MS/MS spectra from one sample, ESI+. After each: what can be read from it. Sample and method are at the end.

Scan(spectrum="F1", precMz=1134.5696, z="1+", mz=np.array([85.0290, 97.0288, 115.0392, 127.0392, 133.0495, 141.0183, 145.0497, 159.0290, 187.0601, 205.0707, 273.0608, 363.0920, 407.3304, 425.3411]), intensity=np.array([132, 295, 72, 311, 126, 199, 138, 64, 999, 757, 57, 93, 318, 141]), label=["C4H5O2+", "C5H5O2+", "C5H7O3+", "C6H7O3+", "C5H9O4+", "C6H5O4+", "C6H9O4+", "C6H7O5+", "C8H11O5+", "C8H13O6+", "C11H13O8+", "C14H19O11+", "C29H43O+", "C29H45O2+"])
C54H88NO24+; most likely C54H84O24 as [M+NH4]+. No structure assigned. Class: Prenol lipids. Confidence 0.99. tR 6.6 min.

Scan(spectrum="F2", precMz=1002.5281, z="1+", mz=np.array([85.0294, 95.0860, 109.0292, 127.0393, 133.0502, 141.0184, 145.0499, 163.0604, 187.0599, 205.0706, 363.0930, 407.3302, 425.3425]), intensity=np.array([34, 35, 32, 129, 79, 31, 89, 40, 362, 999, 70, 287, 77]), label=["", "", "", "C6H7O3+", "C5H9O4+", "", "C6H9O4+", "C6H11O5+", "C8H11O5+", "C8H13O6+", "C14H19O11+", "C29H43O+", "C29H45O2+"])
C49H80NO20+; most likely C49H76O20 as [M+NH4]+. No structure assigned. Confidence 0.98. tR 6.8 min.

Scan(spectrum="F3", precMz=441.3730, z="1+", mz=np.array([95.0862, 123.0805, 135.1173, 163.1478, 189.1638, 201.1642, 207.1743, 219.1743, 423.3594, 441.3743]), intensity=np.array([39, 63, 49, 35, 272, 65, 999, 957, 35, 567]), label=["", "C8H11O+", "C10H15+", "", "C14H21+", "C15H21+", "C14H23O+", "C15H23O+", "", "precursor"])
The ion is C30H49O2+. Confidence 1.00. tR 6.8 min.

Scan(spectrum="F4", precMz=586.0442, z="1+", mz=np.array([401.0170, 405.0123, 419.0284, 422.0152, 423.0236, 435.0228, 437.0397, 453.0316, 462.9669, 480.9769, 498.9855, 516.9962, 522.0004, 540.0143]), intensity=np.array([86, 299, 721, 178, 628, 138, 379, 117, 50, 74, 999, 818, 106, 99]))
Unknown. tR 6.6 min.

Scan(spectrum="F5", precMz=1089.5852, z="1+", mz=np.array([85.0290, 97.0292, 127.0392, 145.0495, 163.0599, 325.1135, 423.3621, 441.3728, 603.4260, 765.4773]), intensity=np.array([146, 32, 68, 188, 85, 61, 94, 999, 239, 64]), label=["C4H5O2+", "", "C6H7O3+", "C6H9O4+", "C6H11O5+", "C12H21O10+", "C30H47O+", "C30H49O2+", "C36H59O7+", "C42H69O12+"])
The ion is C54H89O22+. Confidence 0.98. tR 6.7 min.

Scan(spectrum="F6", precMz=441.3727, z="1+", mz=np.array([123.0806, 135.1168, 147.1173, 163.1482, 189.1638, 201.1637, 207.1743, 219.1743, 423.3628, 441.3731]), intensity=np.array([78, 36, 47, 31, 244, 45, 999, 899, 37, 543]), label=["C8H11O+", "", "C11H15+", "", "C14H21+", "C15H21+", "C14H23O+", "C15H23O+", "", "precursor"])
The ion is C30H49O2+. Confidence 1.00. tR 7.4 min.

Scan(spectrum="F7", precMz=840.4738, z="1+", mz=np.array([95.0860, 109.0288, 127.0393, 133.0495, 145.0498, 187.0603, 191.1787, 203.1793, 205.0707, 217.1586, 313.2523, 389.3211, 407.3307, 425.3412]), intensity=np.array([204, 55, 170, 99, 69, 350, 62, 58, 906, 44, 84, 58, 999, 221]), label=["C7H11+", "C6H5O2+", "C6H7O3+", "C5H9O4+", "C6H9O4+", "C8H11O5+", "C14H23+", "C15H23+", "C8H13O6+", "C15H21O+", "C22H33O+", "C29H41+", "C29H43O+", "C29H45O2+"])
C43H70NO15+; most likely C43H66O15 as [M+NH4]+. No structure assigned. Confidence 0.99. tR 6.5 min.

Scan(spectrum="F8", precMz=409.3467, z="1+", mz=np.array([95.0859, 109.1016, 121.1019, 135.1171, 137.1327, 163.1479, 176.7957, 189.1637, 201.1642, 253.1933, 337.3041, 337.3410, 391.3352, 409.3459]), intensity=np.array([208, 87, 93, 80, 106, 117, 72, 103, 129, 87, 159, 154, 237, 999]), label=["C7H11+", "C8H13+", "C9H13+", "C10H15+", "C10H17+", "C12H19+", "", "C14H21+", "C15H21+", "", "", "", "C29H43+ (H2O lost)", "precursor"])
The ion is C29H45O+. Confidence 0.97. tR 7.1 min.

Scan(spectrum="F9", precMz=1169.5348, z="1+", mz=np.array([365.1052, 385.0743, 727.1901, 1169.5347]), intensity=np.array([999, 33, 811, 650]), label=["C12H22NaO11+", "", "C26H40NaO22+", "precursor"])
C55H86NaO25+; most likely C55H86O25 as [M+Na]+. No structure assigned. Class: Prenol lipids. Confidence 0.99. tR 6.4 min.
Structure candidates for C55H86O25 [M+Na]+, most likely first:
0.45 Camellioside B, CC(=O)OC1C(CO)OC(OC2C(OC3CCC4(C)C(CCC5(C)C4CC=C4C6CC(C)(C)CCC6(O)C(=O)CC45C)C3(C)C)OC(C(=O)O)C(O)C2OC2OC(CO)C(O)C(O)C2OC2OC(CO)C(O)C(O)C2O)C(O)C1O
0.09 Camellidin I, CC(=O)OC12CC(C)(C)CCC1C(=O)CC1(C)C2=CCC2C3(C)CCC(OC4OC(C(=O)O)C(OC5OC(CO)C(O)C(O)C5OC5OC(CO)C(O)C(O)C5O)C(O)C4OC4OC(CO)C(O)C(O)C4O)C(C)(C)C3CCC21C
0.05 CC(=O)OC12CC(C)(C)CCC1C(=O)CC1(C)C2=CCC2C3(C)CCC(OC4OC(C(=O)O)C(O)C(OC5OC(CO)C(O)C(O)C5OC5OC(CO)C(O)C(O)C5O)C4OC4OC(CO)C(O)C(O)C4O)C(C)(C)C3CCC21C
0.03 CC(=O)OC12CC(C)(C)CCC1C(=O)CC1(C)C2=CCC2C3(C)CCC(OC4OC(C(=O)O)C(OC5OC(CO)C(OC6OC(CO)C(O)C(O)C6O)C(O)C5O)C(O)C4OC4OC(CO)C(O)C(O)C4O)C(C)(C)C3CCC21C
0.38 none of these

Scan(spectrum="F10", precMz=705.2081, z="1+", mz=np.array([61.0292, 73.0290, 85.0289, 97.0291, 109.0289, 127.0392, 133.0495, 141.0182, 145.0496, 163.0598, 187.0601, 205.0707, 363.0916]), intensity=np.array([32, 43, 62, 32, 47, 207, 132, 62, 128, 67, 435, 999, 32]), label=["", "C3H5O2+", "C4H5O2+", "", "C6H5O2+", "C6H7O3+", "C5H9O4+", "C6H5O4+", "C6H9O4+", "C6H11O5+", "C8H11O5+", "C8H13O6+", ""])
The ion is C26H41O22+. Class: Organooxygen compounds. Confidence 0.96. tR 6.5 min.

Scan(spectrum="F11", precMz=930.5059, z="1+", mz=np.array([73.0291, 85.0290, 91.0395, 95.0859, 97.0289, 115.0392, 127.0391, 133.0495, 141.0183, 145.0495, 159.0288, 163.0601, 407.3307, 425.3412]), intensity=np.array([128, 216, 146, 118, 339, 145, 248, 193, 538, 302, 196, 761, 999, 393]), label=["C3H5O2+", "C4H5O2+", "C3H7O3+", "C7H11+", "C5H5O2+", "C5H7O3+", "C6H7O3+", "C5H9O4+", "C6H5O4+", "C6H9O4+", "C6H7O5+", "C6H11O5+", "C29H43O+", "C29H45O2+"])
C46H76NO18+; most likely C46H72O18 as [M+NH4]+. No structure assigned. Class: Prenol lipids. Confidence 1.00. tR 6.6 min.

Scan(spectrum="F12", precMz=798.4640, z="1+", mz=np.array([85.0292, 91.0398, 95.0860, 97.0289, 127.0396, 141.0182, 145.0496, 159.0294, 163.0602, 191.1801, 203.1800, 313.2538, 407.3310, 425.3424]), intensity=np.array([81, 100, 154, 54, 92, 330, 170, 105, 368, 103, 47, 80, 999, 220]), label=["C4H5O2+", "C3H7O3+", "C7H11+", "C5H5O2+", "C6H7O3+", "C6H5O4+", "C6H9O4+", "C6H7O5+", "C6H11O5+", "C14H23+", "C15H23+", "C22H33O+", "C29H43O+", "C29H45O2+"])
C41H68NO14+; most likely C41H64O14 as [M+NH4]+. No structure assigned. Confidence 0.98. tR 6.7 min.

Scan(spectrum="F13", precMz=1124.6228, z="1+", mz=np.array([85.0290, 97.0291, 123.0807, 127.0389, 145.0495, 163.0600, 189.1637, 207.1744, 219.1742, 289.0930, 325.1132, 423.3619, 441.3731, 603.4263]), intensity=np.array([430, 98, 50, 266, 720, 419, 215, 482, 999, 46, 341, 301, 538, 49]), label=["C4H5O2+", "C5H5O2+", "C8H11O+", "C6H7O3+", "C6H9O4+", "C6H11O5+", "C14H21+", "C14H23O+", "C15H23O+", "", "C12H21O10+", "C30H47O+", "C30H49O2+", ""])
C54H94NO23+; most likely C54H90O23 as [M+NH4]+. No structure assigned. Confidence 0.93. tR 6.8 min.

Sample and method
Organism or sample type: Neolitsea sericea
MS platform: Orbitrap Fusion
Setting: botanical garden, adult live plants
Material: leaf
Dataset: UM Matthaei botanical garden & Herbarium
